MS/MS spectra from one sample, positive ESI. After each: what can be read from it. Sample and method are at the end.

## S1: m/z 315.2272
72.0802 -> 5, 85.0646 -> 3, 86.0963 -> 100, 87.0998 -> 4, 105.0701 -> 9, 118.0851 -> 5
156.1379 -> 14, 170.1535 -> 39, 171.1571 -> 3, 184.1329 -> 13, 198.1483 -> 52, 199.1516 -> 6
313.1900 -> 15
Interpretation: C16H31N2O4+; most likely C16H30N2O4 as [M+H]+. No structure assigned. Confidence 1.00. Eluted at 515 s.
Peak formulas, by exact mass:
  72.0802: C4H10N+
  86.0963: C5H12N+
  105.0701: C8H9+
  156.1379: C9H18NO+
  170.1535: C10H20NO+
  184.1329: C10H18NO2+
  198.1483: C11H20NO2+

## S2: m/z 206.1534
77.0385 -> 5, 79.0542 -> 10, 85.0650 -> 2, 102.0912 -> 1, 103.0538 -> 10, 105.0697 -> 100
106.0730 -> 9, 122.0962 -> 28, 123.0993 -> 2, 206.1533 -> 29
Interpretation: C13H20NO+; most likely C13H19NO as [M+H]+. No structure assigned. Confidence 0.97. Eluted at 516 s.
Peak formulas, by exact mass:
  77.0385: C6H5+
  79.0542: C6H7+
  103.0538: C8H7+
  105.0697: C8H9+
  122.0962: C8H12N+ (C5H8O lost)
  206.1533: precursor
Chance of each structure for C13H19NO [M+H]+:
  N-(2-phenylethyl)pentanamide, CCCCC(=O)NCCc1ccccc1 19%
  3-methyl-n-(2-phenylethyl)butanamide, CC(C)CC(=O)NCCc1ccccc1 19%
  2-Methylbutyric acid 2-phenylethylamide, CCC(C)C(=O)NCCc1ccccc1 3%
  something else 59%

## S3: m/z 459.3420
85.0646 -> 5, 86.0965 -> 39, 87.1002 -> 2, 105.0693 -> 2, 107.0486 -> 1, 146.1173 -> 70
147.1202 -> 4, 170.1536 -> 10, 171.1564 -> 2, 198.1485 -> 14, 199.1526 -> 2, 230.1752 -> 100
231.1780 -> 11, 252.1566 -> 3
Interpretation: Ion formula C24H47N2O6+; adduct and structure open. Likely class: Carboxylic acids and derivatives. Confidence 1.00. Eluted at 516 s.
Peak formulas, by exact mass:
  85.0646: C5H9O+
  86.0965: C5H12N+
  146.1173: C7H16NO2+
  170.1536: C10H20NO+
  198.1485: C11H20NO2+
  230.1752: C12H24NO3+

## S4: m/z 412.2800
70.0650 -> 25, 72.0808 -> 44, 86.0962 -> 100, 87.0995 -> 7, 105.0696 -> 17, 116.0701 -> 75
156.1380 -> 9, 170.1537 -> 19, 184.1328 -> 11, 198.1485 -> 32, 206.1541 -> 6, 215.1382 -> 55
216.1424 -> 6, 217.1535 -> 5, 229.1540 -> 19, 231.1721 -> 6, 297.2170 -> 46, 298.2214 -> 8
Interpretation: C21H38N3O5+; most likely C21H37N3O5 as [M+H]+. No structure assigned. Likely class: Carboxylic acids and derivatives. Confidence 0.99. Eluted at 517 s.
Peak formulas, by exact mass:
  70.0650: C4H8N+
  72.0808: C4H10N+
  86.0962: C5H12N+
  105.0696: C8H9+
  116.0701: C5H10NO2+
  156.1380: C9H18NO+
  170.1537: C10H20NO+
  184.1328: C10H18NO2+
  198.1485: C11H20NO2+
  206.1541: C13H20NO+
  215.1382: C10H19N2O3+
  217.1535: C10H21N2O3+
  229.1540: C11H21N2O3+
  297.2170: C16H29N2O3+

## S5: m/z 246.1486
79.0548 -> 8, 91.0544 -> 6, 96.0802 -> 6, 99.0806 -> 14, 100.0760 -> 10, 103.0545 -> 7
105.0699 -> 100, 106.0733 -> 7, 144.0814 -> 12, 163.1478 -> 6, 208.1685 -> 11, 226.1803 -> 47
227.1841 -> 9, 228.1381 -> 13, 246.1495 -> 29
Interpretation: C15H20NO2+; most likely C15H19NO2 as [M+H]+. No structure assigned. Confidence 0.92. Eluted at 522 s.
Peak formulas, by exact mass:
  79.0548: C6H7+
  91.0544: C7H7+
  96.0802: C6H10N+
  99.0806: C6H11O+
  100.0760: C5H10NO+
  103.0545: C8H7+
  105.0699: C8H9+
  144.0814: C10H10N+
  163.1478: C12H19+ (C3HNO2 lost)
  228.1381: C15H18NO+ (H2O lost)
  246.1495: precursor

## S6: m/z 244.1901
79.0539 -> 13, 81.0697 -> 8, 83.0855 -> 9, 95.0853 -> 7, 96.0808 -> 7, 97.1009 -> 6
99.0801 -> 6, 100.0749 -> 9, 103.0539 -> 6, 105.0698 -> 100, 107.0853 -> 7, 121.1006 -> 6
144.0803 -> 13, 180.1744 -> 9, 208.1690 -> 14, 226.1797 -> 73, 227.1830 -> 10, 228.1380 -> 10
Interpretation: C13H26NO3+; most likely C13H25NO3 as [M+H]+. No structure assigned. Confidence 0.92. Eluted at 524 s.
Peak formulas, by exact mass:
  79.0539: C6H7+
  81.0697: C6H9+
  83.0855: C6H11+
  95.0853: C7H11+
  96.0808: C6H10N+
  97.1009: C7H13+
  99.0801: C6H11O+
  100.0749: C5H10NO+
  103.0539: C8H7+
  105.0698: C8H9+
  107.0853: C8H11+
  121.1006: C9H13+
  180.1744: C12H22N+ (CH2O2 + H2O lost)
  208.1690: C13H22NO+ (2 H2O lost)
  226.1797: C13H24NO2+ (H2O lost)

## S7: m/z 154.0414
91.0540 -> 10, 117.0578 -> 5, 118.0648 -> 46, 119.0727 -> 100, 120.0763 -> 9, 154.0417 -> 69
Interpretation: Ion formula C8H9ClN+; adduct and structure open. Confidence 0.99. Eluted at 526 s.
Peak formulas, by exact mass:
  91.0540: C7H7+ (CH2ClN lost)
  118.0648: C8H8N+ (HCl lost)
  119.0727: C8H9N+•
  154.0417: precursor
Chance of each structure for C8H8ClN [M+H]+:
  5-chloro-2,3-dihydro-1H-indole, Clc1ccc2c(c1)CCN2 12%
  4-chloro-2,3-dihydro-1H-indole, Clc1cccc2c1CCN2 8%
  7-chloro-2,3-dihydro-1H-indole, Clc1cccc2c1NCC2 7%
  6-chloro-2,3-dihydro-1H-indole, Clc1ccc2c(c1)NCC2 3%
  something else 70%

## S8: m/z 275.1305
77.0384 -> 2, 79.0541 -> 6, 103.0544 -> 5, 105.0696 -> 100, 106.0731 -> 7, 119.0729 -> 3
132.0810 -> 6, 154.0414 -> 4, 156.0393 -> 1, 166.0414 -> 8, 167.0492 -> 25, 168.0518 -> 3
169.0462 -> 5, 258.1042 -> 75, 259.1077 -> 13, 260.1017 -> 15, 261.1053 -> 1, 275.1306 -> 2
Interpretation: C16H20ClN2+; most likely C16H19ClN2 as [M+H]+. No structure assigned. Likely class: Benzene and substituted derivatives. Confidence 0.97. Eluted at 527 s.
Peak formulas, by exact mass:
  79.0541: C6H7+
  103.0544: C8H7+
  105.0696: C8H9+
  132.0810: C9H10N+
  154.0414: C8H9ClN+
  166.0414: C9H9ClN+
  167.0492: C9H10ClN+•
  258.1042: C16H17ClN+ (NH3 lost)
  275.1306: precursor

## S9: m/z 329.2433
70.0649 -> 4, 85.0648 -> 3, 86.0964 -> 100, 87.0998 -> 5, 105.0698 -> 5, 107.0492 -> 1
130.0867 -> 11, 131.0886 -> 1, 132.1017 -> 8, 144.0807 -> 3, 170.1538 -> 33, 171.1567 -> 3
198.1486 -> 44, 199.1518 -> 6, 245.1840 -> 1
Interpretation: C17H33N2O4+; most likely C17H32N2O4 as [M+H]+. No structure assigned. Likely class: Carboxylic acids and derivatives. Confidence 0.98. Eluted at 529 s.
Peak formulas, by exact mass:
  86.0964: C5H12N+
  105.0698: C8H9+
  130.0867: C6H12NO2+
  132.1017: C6H14NO2+
  170.1538: C10H20NO+
  198.1486: C11H20NO2+

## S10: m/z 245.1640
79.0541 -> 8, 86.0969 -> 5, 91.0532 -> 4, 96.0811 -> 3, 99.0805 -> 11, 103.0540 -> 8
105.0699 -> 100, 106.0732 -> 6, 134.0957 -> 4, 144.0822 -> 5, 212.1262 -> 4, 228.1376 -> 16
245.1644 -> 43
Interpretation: Ion formula C15H21N2O+; adduct and structure open. Confidence 0.99. Eluted at 533 s.
Peak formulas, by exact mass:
  79.0541: C6H7+
  86.0969: C5H12N+
  99.0805: C6H11O+
  103.0540: C8H7+
  105.0699: C8H9+
  134.0957: C9H12N+
  228.1376: C15H18NO+ (NH3 lost)
  245.1644: precursor
Chance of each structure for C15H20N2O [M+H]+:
  Tricladin A, CCC1(C)N=C(C)C(=O)N1CCc1ccccc1 13%
  something else 87%

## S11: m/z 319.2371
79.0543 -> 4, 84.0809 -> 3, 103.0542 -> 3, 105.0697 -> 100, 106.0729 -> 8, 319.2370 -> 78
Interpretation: C19H31N2O2+; most likely C19H30N2O2 as [M+H]+. No structure assigned. Confidence 0.90. Eluted at 533 s.
Peak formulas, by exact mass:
  105.0697: C8H9+
  319.2370: precursor

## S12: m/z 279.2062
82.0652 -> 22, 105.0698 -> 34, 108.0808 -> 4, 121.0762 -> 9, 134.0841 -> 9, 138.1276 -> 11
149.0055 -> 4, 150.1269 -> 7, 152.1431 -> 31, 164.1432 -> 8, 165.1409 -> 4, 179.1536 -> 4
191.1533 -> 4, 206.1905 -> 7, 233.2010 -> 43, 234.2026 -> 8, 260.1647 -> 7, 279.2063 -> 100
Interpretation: Ion formula C16H27N2O2+; adduct and structure open. Confidence 0.98. Eluted at 535 s.
Peak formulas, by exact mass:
  82.0652: C5H8N+
  105.0698: C8H9+
  108.0808: C7H10N+
  121.0762: C7H9N2+
  134.0841: C8H10N2+•
  138.1276: C9H16N+
  150.1269: C10H16N+
  152.1431: C10H18N+
  164.1432: C11H18N+
  179.1536: C11H19N2+
  191.1533: C12H19N2+ (C4H8O2 lost)
  206.1905: C14H24N+ (C2H3NO2 lost)
  233.2010: C15H25N2+ (CH2O2 lost)
  279.2063: precursor

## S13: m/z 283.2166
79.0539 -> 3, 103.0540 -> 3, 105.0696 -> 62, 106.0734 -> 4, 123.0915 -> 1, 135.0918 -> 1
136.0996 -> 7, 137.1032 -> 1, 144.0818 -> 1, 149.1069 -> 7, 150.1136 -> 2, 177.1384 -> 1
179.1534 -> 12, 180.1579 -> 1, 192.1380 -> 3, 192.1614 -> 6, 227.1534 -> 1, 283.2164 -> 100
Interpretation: Ion formula C19H27N2+; adduct and structure open. Confidence 0.99. Eluted at 540 s.
Peak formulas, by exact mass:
  79.0539: C6H7+
  103.0540: C8H7+
  105.0696: C8H9+
  136.0996: C8H12N2+•
  149.1069: C9H13N2+
  179.1534: C11H19N2+
  283.2164: precursor

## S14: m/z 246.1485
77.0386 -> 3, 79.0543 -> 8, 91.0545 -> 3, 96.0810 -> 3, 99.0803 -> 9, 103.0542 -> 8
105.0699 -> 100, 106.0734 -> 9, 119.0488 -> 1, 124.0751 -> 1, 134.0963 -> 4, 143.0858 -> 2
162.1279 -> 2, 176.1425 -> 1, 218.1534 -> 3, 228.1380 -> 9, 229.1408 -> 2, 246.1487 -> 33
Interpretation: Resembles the [M+H]+ spectrum of Enfenamic acid (O=C(O)c1ccccc1NCCc1ccccc1, m/z 242.1176); the precursor differs by +H4. So [M+H]+ of C15H19NO2. Suggests four more hydrogens. The formula is firmer than the structure. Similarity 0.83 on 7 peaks. Eluted at 547 s.
Peak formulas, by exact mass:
  79.0543: C6H7+
  91.0545: C7H7+
  99.0803: C6H11O+
  103.0542: C8H7+
  105.0699: C8H9+
  124.0751: C7H10NO+
  228.1380: C15H18NO+ (H2O lost)
  246.1487: precursor

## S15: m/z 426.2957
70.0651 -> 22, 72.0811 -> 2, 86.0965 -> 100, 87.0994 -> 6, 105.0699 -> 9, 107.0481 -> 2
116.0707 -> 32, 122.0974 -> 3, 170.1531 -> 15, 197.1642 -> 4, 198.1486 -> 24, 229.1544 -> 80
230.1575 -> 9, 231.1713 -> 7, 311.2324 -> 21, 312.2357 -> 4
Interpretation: C22H40N3O5+; most likely C22H39N3O5 as [M+H]+. No structure assigned. Likely class: Carboxylic acids and derivatives. Confidence 0.98. Eluted at 548 s.
Peak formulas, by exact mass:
  70.0651: C4H8N+
  86.0965: C5H12N+
  105.0699: C8H9+
  116.0707: C5H10NO2+
  170.1531: C10H20NO+
  198.1486: C11H20NO2+
  229.1544: C11H21N2O3+
  311.2324: C17H31N2O3+

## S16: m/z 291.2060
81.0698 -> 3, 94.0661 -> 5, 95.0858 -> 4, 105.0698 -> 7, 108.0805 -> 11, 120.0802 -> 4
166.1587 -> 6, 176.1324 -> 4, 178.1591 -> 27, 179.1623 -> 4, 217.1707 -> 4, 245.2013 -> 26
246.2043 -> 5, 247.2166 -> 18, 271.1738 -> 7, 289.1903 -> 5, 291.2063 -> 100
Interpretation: C17H27N2O2+; most likely C17H26N2O2 as [M+H]+. No structure assigned. Confidence 0.77. Eluted at 553 s.
Peak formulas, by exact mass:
  81.0698: C6H9+
  95.0858: C7H11+
  105.0698: C8H9+
  108.0805: C7H10N+
  120.0802: C8H10N+
  166.1587: C11H20N+
  178.1591: C12H20N+
  217.1707: C14H21N2+ (C3H6O2 lost)
  245.2013: C16H25N2+ (CH2O2 lost)
  247.2166: C16H27N2+ (CO2 lost)
  291.2063: precursor

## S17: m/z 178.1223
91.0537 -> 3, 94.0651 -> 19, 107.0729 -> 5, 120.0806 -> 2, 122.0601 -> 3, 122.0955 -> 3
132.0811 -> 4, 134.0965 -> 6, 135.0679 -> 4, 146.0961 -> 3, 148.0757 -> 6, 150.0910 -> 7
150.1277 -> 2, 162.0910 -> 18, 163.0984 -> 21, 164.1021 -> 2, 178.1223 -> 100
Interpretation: C11H16NO+; most likely C11H15NO as [M+H]+. No structure assigned. Confidence 0.90. Eluted at 557 s.
Peak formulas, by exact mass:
  91.0537: C7H7+ (C4H9NO lost)
  94.0651: C6H8N+ (C5H8O lost)
  107.0729: C7H9N+•
  120.0806: C8H10N+ (C3H6O lost)
  122.0601: C7H8NO+ (C4H8 lost)
  122.0955: C8H12N+ (C3H4O lost)
  132.0811: C9H10N+ (C2H6O lost)
  134.0965: C9H12N+ (C2H4O lost)
  135.0679: C8H9NO+•
  146.0961: C10H12N+ (CH4O lost)
  148.0757: C9H10NO+ (C2H6 lost)
  150.0910: C9H12NO+ (C2H4 lost)
  150.1277: C10H16N+ (CO lost)
  162.0910: C10H12NO+ (CH4 lost)
  163.0984: C10H13NO+•
  178.1223: precursor

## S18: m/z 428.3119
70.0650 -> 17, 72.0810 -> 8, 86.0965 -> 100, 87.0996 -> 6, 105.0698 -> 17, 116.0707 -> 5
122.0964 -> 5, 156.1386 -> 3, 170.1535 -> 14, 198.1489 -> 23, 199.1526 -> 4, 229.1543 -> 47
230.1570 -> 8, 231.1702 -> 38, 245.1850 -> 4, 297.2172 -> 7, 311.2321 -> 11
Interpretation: C22H42N3O5+; most likely C22H41N3O5 as [M+H]+. No structure assigned. Likely class: Carboxylic acids and derivatives. Confidence 0.94. Eluted at 565 s.
Peak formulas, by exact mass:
  70.0650: C4H8N+
  72.0810: C4H10N+
  86.0965: C5H12N+
  105.0698: C8H9+
  116.0707: C5H10NO2+
  122.0964: C8H12N+
  170.1535: C10H20NO+
  198.1489: C11H20NO2+
  229.1543: C11H21N2O3+
  231.1702: C11H23N2O3+
  297.2172: C16H29N2O3+
  311.2321: C17H31N2O3+

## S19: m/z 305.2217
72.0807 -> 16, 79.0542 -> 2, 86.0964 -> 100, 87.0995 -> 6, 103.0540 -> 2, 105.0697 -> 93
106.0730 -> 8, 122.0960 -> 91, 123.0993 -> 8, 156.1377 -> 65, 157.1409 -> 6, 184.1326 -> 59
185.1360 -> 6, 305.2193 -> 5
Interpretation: C18H29N2O2+; most likely C18H28N2O2 as [M+H]+. No structure assigned. Likely class: Carboxylic acids and derivatives. Confidence 0.99. Eluted at 567 s.
Peak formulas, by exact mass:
  72.0807: C4H10N+
  86.0964: C5H12N+
  105.0697: C8H9+
  122.0960: C8H12N+
  156.1377: C9H18NO+
  184.1326: C10H18NO2+
  305.2193: precursor
Chance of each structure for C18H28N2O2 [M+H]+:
  2-(butanoylamino)-4-methyl-N-(2-phenylethyl)pentanamide, CCCC(=O)NC(CC(C)C)C(=O)NCCc1ccccc1 13%
  CCCC(=O)NC(C(=O)NCCc1ccccc1)C(C)CC (in silico) 4%
  something else 83%

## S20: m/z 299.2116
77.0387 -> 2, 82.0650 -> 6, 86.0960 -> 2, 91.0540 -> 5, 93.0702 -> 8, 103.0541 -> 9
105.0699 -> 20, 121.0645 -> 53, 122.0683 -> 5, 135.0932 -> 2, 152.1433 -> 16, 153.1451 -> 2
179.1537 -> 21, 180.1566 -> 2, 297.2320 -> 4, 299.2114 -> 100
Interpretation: Ion formula C19H27N2O+; adduct and structure open. Confidence 0.99. Eluted at 567 s.
Peak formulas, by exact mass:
  77.0387: C6H5+
  82.0650: C5H8N+
  91.0540: C7H7+
  93.0702: C7H9+
  103.0541: C8H7+
  105.0699: C8H9+
  121.0645: C8H9O+
  152.1433: C10H18N+
  179.1537: C11H19N2+
  299.2114: precursor

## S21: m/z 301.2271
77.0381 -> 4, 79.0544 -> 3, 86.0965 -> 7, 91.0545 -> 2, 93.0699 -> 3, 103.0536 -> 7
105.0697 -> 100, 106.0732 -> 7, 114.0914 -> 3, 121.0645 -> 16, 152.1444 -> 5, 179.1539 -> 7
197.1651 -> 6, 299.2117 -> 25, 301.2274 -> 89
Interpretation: C19H29N2O+; most likely C19H28N2O as [M+H]+. No structure assigned. Confidence 0.94. Eluted at 574 s.
Peak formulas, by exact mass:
  86.0965: C5H12N+
  103.0536: C8H7+
  105.0697: C8H9+
  121.0645: C8H9O+
  179.1539: C11H19N2+
  197.1651: C11H21N2O+
  301.2274: precursor
Chance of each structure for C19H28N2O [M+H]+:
  CCC12CN3CC(CC)(CN(C1)C3c1ccc(C)cc1)C2O 6%
  CCC12CN3CC(CC)(CN(C1)C3c1ccccc1C)C2O 5%
  CCC12CN3CC(CC)(CN(C1)C3c1cccc(C)c1)C2O 3%
  something else 86%

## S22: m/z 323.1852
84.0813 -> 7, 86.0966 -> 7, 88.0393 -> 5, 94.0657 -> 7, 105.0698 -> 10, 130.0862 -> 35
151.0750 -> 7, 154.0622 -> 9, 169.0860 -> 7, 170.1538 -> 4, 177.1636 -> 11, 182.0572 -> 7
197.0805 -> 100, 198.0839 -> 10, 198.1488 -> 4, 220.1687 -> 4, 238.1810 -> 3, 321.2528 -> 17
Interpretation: C18H27O5+; most likely C18H26O5 as [M+H]+. No structure assigned. Confidence 0.91. Eluted at 574 s.
Peak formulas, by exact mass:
  105.0698: C8H9+
  151.0750: C9H11O2+
  169.0860: C9H13O3+
  177.1636: C13H21+
  197.0805: C10H13O4+
Chance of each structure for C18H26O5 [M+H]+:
  COC1=C(OC)C(=O)C(CCCCCCCCC=O)=C(C)C1=O 33%
  COc1c(O)c(C)c(CC=C(C)CCCC(C)=O)c(O)c1OC (in silico) 5%
  4-methyl-6-(2,3,4,5-tetramethoxy-6-methylphenyl)hex-4-enal, COc1c(C)c(CC=C(C)CCC=O)c(OC)c(OC)c1OC 4%
  something else 58%

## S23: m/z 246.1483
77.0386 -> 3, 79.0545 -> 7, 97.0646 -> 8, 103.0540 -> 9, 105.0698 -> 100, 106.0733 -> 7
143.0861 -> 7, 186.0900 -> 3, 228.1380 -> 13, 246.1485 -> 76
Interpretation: C15H20NO2+; most likely C15H19NO2 as [M+H]+. No structure assigned. Confidence 0.95. Eluted at 577 s.
Peak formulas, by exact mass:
  79.0545: C6H7+
  97.0646: C6H9O+
  103.0540: C8H7+
  105.0698: C8H9+
  143.0861: C11H11+
  228.1380: C15H18NO+ (H2O lost)
  246.1485: precursor

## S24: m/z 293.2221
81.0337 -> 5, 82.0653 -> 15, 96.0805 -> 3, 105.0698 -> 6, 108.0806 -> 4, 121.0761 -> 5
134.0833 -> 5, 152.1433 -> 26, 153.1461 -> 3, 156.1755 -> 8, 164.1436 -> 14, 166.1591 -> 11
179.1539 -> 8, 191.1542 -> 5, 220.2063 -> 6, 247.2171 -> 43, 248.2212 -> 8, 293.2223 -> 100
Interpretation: Ion formula C17H29N2O2+; adduct and structure open. Confidence 0.98. Eluted at 582 s.
Peak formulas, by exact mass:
  81.0337: C5H5O+
  82.0653: C5H8N+
  96.0805: C6H10N+
  105.0698: C8H9+
  108.0806: C7H10N+
  121.0761: C7H9N2+
  134.0833: C8H10N2+•
  152.1433: C10H18N+
  164.1436: C11H18N+
  166.1591: C11H20N+
  179.1539: C11H19N2+
  191.1542: C12H19N2+
  220.2063: C15H26N+ (C2H3NO2 lost)
  247.2171: C16H27N2+ (CH2O2 lost)
  293.2223: precursor

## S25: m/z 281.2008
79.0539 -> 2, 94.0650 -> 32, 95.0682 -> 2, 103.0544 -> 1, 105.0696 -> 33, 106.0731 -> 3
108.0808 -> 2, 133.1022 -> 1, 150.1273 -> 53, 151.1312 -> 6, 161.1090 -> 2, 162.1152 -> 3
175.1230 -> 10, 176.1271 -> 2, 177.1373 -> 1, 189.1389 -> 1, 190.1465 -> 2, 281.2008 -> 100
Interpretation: C19H25N2+; most likely C19H24N2 as [M+H]+. No structure assigned. Confidence 0.91. Eluted at 588 s.
Peak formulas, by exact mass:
  94.0650: C6H8N+
  105.0696: C8H9+
  150.1273: C10H16N+
  175.1230: C11H15N2+
  281.2008: precursor

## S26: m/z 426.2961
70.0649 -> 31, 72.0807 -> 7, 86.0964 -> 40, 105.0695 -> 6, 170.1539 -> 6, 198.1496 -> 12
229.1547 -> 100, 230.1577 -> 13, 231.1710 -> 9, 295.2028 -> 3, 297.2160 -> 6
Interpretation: C22H40N3O5+; most likely C22H39N3O5 as [M+H]+. No structure assigned. Confidence 0.98. Eluted at 588 s.
Peak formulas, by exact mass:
  70.0649: C4H8N+
  72.0807: C4H10N+
  86.0964: C5H12N+
  105.0695: C8H9+
  170.1539: C10H20NO+
  229.1547: C11H21N2O3+
  231.1710: C11H23N2O3+
  297.2160: C16H29N2O3+

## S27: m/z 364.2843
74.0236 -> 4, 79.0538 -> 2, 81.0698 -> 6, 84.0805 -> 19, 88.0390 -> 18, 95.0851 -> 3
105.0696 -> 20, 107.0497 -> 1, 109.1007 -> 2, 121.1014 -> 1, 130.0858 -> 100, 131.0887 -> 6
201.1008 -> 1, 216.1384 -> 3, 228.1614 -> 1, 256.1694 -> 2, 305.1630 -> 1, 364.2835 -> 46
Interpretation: Ion formula C22H38NO3+; adduct and structure open. Confidence 0.99. Eluted at 599 s.
Peak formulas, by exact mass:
  74.0236: C2H4NO2+
  81.0698: C6H9+
  84.0805: C5H10N+
  88.0390: C3H6NO2+
  105.0696: C8H9+
  130.0858: C6H12NO2+
  364.2835: precursor

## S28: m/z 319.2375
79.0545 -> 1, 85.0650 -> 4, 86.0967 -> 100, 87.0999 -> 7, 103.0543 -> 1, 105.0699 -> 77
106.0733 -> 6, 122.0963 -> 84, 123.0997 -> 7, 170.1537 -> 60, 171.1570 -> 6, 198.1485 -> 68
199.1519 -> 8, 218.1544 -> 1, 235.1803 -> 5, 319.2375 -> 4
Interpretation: Ion formula C19H31N2O2+; adduct and structure open. Confidence 1.00. Eluted at 607 s.
Peak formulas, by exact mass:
  86.0967: C5H12N+
  105.0699: C8H9+
  122.0963: C8H12N+
  170.1537: C10H20NO+
  198.1485: C11H20NO2+
  235.1803: C14H23N2O+ (C5H8O lost)
  319.2375: precursor

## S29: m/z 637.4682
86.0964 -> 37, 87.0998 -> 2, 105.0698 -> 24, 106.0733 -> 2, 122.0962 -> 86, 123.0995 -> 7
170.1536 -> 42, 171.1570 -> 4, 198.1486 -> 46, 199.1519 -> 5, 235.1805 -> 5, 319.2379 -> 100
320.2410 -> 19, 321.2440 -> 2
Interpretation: Ion formula C38H61N4O4+; adduct and structure open. Confidence 0.99. Eluted at 610 s.
Peak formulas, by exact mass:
  86.0964: C5H12N+
  105.0698: C8H9+
  122.0962: C8H12N+
  170.1536: C10H20NO+
  198.1486: C11H20NO2+
  235.1805: C14H23N2O+
  319.2379: C19H31N2O2+

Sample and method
Source: Pseudoalteromonas
Mass spectrometer: impact II
Study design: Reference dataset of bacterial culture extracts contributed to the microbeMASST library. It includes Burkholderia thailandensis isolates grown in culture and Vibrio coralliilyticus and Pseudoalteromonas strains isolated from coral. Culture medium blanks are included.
Material: bacterial culture from coral isolate
Extract: fresh (wet) material
MassIVE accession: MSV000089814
